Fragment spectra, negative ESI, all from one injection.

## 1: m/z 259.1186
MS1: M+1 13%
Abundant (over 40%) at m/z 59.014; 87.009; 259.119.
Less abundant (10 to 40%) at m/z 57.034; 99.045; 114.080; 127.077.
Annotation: Assigned ions: 87.009 C3H3O3-, 59.014 C2H3O2-. Ion formula C12H19O6-; adduct and structure open. (p = 1.00). It comes off at 3.2 min. Collision energy 30.

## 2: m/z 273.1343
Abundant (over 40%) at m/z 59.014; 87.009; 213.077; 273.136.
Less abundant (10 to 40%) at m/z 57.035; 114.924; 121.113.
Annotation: Main product ions: 213.077 C10H13O5-, 87.009 C3H3O3-, 59.014 C2H3O2-, 57.035 C3H5O-. Ion formula C13H21O6-; adduct and structure open. (p = 1.00). It comes off at 3.2 min. Collision energy 30.

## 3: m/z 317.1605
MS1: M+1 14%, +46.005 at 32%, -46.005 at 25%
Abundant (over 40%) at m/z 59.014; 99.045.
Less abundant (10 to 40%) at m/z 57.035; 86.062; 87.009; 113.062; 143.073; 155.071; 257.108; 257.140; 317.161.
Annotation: Fragment formulas: 257.140 C13H21O5-, 113.062 C6H9O2-, 99.045 C5H7O2-, 87.009 C3H3O3-, 59.014 C2H3O2-, 57.035 C3H5O-. Ion formula C15H25O7-; adduct and structure open. (p = 0.92). It comes off at 3.2 min. Collision energy 30.

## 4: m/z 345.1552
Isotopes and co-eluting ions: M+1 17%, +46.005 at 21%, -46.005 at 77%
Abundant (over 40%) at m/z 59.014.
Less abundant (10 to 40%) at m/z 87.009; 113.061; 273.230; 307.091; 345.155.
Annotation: Fragment formulas: 113.061 C6H9O2-, 87.009 C3H3O3-, 59.014 C2H3O2-. Ion formula C16H25O8-; adduct and structure open. (p = 0.97). It comes off at 3.2 min. Collision energy 30.

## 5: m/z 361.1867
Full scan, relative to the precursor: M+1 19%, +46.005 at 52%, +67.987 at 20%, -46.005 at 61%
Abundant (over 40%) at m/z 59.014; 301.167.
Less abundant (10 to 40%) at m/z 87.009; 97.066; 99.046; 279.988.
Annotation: Fragments: 301.167 C15H25O6-, 99.046 C5H7O2-, 97.066 C6H9O-, 87.009 C3H3O3-, 59.014 C2H3O2-. Ion formula C17H29O8-; adduct and structure open. (p = 0.94). It comes off at 3.2 min. Collision energy 30.

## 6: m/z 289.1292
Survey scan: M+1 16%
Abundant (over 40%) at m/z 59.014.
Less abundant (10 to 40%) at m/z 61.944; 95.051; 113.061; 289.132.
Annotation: Fragment formulas: 113.061 C6H9O2-, 95.051 C6H7O-, 59.014 C2H3O2-. Ion formula C13H21O7-; adduct and structure open. (p = 0.91). It comes off at 3.2 min. Collision energy 30.

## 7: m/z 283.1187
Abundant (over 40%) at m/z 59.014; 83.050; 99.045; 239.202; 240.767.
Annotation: Fragment formulas: 99.045 C5H7O2-, 83.050 C5H7O-, 59.014 C2H3O2-. Ion formula C14H19O6-; adduct and structure open. (p = 0.92). It comes off at 3.2 min. Collision energy 30.

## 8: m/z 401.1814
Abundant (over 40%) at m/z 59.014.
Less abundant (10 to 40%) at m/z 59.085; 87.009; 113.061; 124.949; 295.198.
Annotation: Fragment formulas: 113.061 C6H9O2-, 59.014 C2H3O2-. Ion formula C19H29O9-; adduct and structure open. (p = 0.98). It comes off at 3.2 min. Collision energy 30.

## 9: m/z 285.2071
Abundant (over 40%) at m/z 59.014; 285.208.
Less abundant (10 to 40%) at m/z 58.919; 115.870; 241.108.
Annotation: Ion formula C16H29O4-; adduct and structure open. (p = 0.94). It comes off at 3.2 min. Collision energy 30.

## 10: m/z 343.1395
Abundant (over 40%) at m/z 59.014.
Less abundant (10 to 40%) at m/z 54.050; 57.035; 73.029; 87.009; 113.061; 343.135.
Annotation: Fragments: 87.009 C3H3O3-, 59.014 C2H3O2-. Ion formula C16H23O8-; adduct and structure open. (p = 0.99). It comes off at 3.2 min. Collision energy 30.

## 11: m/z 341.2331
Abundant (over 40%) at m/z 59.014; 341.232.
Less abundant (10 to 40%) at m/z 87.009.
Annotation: Fragment formulas: 87.009 C3H3O3-, 59.014 C2H3O2-. Ion formula C19H33O5-; adduct and structure open. (p = 0.99). It comes off at 3.2 min. Collision energy 30.

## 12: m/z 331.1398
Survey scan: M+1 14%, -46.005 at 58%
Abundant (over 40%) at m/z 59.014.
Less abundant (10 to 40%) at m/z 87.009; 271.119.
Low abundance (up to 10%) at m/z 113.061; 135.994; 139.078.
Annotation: Fragment formulas: 271.119 C13H19O6-, 59.014 C2H3O2-. Ion formula C15H23O8-; adduct and structure open. (p = 0.99). It comes off at 3.2 min. Collision energy 30.

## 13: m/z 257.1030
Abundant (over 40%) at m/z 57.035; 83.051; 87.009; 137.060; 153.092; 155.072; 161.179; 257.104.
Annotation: Fragment formulas: 87.009 C3H3O3-, 57.035 C3H5O-. Ion formula C12H17O6-; adduct and structure open. (p = 0.94). It comes off at 3.2 min. Collision energy 30.

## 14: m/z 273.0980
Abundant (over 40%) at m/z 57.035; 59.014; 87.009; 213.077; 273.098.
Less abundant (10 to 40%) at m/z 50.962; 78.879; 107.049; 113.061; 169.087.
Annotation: Fragment formulas: 213.077 C10H13O5-, 87.009 C3H3O3-, 59.014 C2H3O2-, 57.035 C3H5O-. Ion formula C12H17O7-; adduct and structure open. (p = 0.99). It comes off at 3.2 min. Collision energy 30.

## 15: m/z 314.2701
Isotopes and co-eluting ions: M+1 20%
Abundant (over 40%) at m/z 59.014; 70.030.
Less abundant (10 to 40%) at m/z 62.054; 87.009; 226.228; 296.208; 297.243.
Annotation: Ion formula C18H36NO3-; adduct and structure open. Another ion of the same compound would help confirm this. (p = 0.92). It comes off at 3.2 min. Collision energy 30.

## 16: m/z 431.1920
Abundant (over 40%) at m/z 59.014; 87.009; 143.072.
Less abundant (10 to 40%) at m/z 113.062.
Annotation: Main product ions: 143.072 C7H11O3-, 113.062 C6H9O2-, 87.009 C3H3O3-, 59.014 C2H3O2-. Ion formula C20H31O10-; adduct and structure open. (p = 0.95). It comes off at 3.2 min. Collision energy 30.

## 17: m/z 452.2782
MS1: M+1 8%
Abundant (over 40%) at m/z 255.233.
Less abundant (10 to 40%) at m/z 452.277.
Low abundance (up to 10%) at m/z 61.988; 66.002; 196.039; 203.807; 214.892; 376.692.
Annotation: LPE 16:0, C21H44NO7P, [M-H]-; lysophosphatidylethanolamine by its class-specific fragments. It comes off at 3.2 min. Collision energy 30.

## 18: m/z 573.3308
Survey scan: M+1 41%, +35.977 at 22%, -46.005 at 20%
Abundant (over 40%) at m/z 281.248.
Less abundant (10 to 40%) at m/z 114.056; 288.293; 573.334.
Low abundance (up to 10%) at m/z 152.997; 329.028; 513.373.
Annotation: No annotation. It comes off at 3.2 min. Collision energy 30.

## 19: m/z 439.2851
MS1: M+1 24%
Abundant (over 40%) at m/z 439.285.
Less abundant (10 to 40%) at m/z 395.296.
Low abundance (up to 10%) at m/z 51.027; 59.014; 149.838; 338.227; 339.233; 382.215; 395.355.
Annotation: Fragment formulas: 395.296 C27H39O2-, 59.014 C2H3O2-. Likely formula C28H40O4 ([M-H]-, ion C28H39O4-). (p = 0.96). It comes off at 3.2 min. Collision energy 30.
Candidates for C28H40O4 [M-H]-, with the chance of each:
  CCC1C(=C=O)C2C3CCC(C(C)CCC(=O)O)C3(C)CCC2C2(C)CCC(=C=O)CC12 0.15
  CC(C)C1=CC23CCC4C(C)(C(=O)O)CCCC4(C)C2CC1C1C2CC(CC2C(=O)O)C13 0.05
  13'-carboxy-gamma-tocotrienol, CC(=CCCC(C)=CCCC1(C)CCc2cc(O)c(C)c(C)c2O1)CCC=C(C)C(=O)O 0.04
  other 0.76

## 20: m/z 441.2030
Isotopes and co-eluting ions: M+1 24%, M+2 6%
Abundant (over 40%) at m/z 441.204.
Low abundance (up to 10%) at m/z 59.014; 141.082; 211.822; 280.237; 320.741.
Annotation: Unassigned. It comes off at 3.2 min. Collision energy 30.

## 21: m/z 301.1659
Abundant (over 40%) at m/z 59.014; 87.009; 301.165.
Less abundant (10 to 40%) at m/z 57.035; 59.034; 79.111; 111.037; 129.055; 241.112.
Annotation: Ion formula C15H25O6-; adduct and structure open. (p = 1.00). It comes off at 3.2 min. Collision energy 30.

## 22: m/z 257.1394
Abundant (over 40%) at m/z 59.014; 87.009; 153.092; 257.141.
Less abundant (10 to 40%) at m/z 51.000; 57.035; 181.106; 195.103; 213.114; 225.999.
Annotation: Fragment formulas: 153.092 C9H13O2-, 87.009 C3H3O3-, 59.014 C2H3O2-, 57.035 C3H5O-. Ion formula C13H21O5-; adduct and structure open. (p = 1.00). It comes off at 3.2 min. Collision energy 30.

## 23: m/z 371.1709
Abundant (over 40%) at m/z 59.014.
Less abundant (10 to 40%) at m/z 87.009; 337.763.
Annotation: Fragments: 87.009 C3H3O3-, 59.014 C2H3O2-. Ion formula C18H27O8-; adduct and structure open. (p = 0.91). It comes off at 3.2 min. Collision energy 30.

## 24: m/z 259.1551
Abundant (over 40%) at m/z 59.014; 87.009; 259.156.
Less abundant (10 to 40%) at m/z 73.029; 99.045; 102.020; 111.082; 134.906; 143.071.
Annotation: Main product ions: 143.071 C7H11O3-, 111.082 C7H11O-, 99.045 C5H7O2-, 87.009 C3H3O3-, 73.029 C3H5O2-, 59.014 C2H3O2-. Ion formula C13H23O5-; adduct and structure open. (p = 1.00). It comes off at 3.2 min. Collision energy 30.

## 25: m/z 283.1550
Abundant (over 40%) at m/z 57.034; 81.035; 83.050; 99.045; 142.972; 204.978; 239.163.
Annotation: Peaks explained: 99.045 C5H7O2-, 83.050 C5H7O-, 81.035 C5H5O-, 57.034 C3H5O-. Ion formula C15H23O5-; adduct and structure open. (p = 0.98). It comes off at 3.2 min. Collision energy 30.

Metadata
Organism or sample type: Caenorhabditis elegans
MS platform: Thermo Orbitrap ID-X Tribrid
Sample: time: day 1 adult; material: whole worms (day 1 adults); genotype: osm-8(dr170) ptr-23(dr180) double mutant; medium: NGM plates with OP50, 51 mM NaCl; method: negative mode lipidomics, C18; sample source: C.Elegans tissue
Title: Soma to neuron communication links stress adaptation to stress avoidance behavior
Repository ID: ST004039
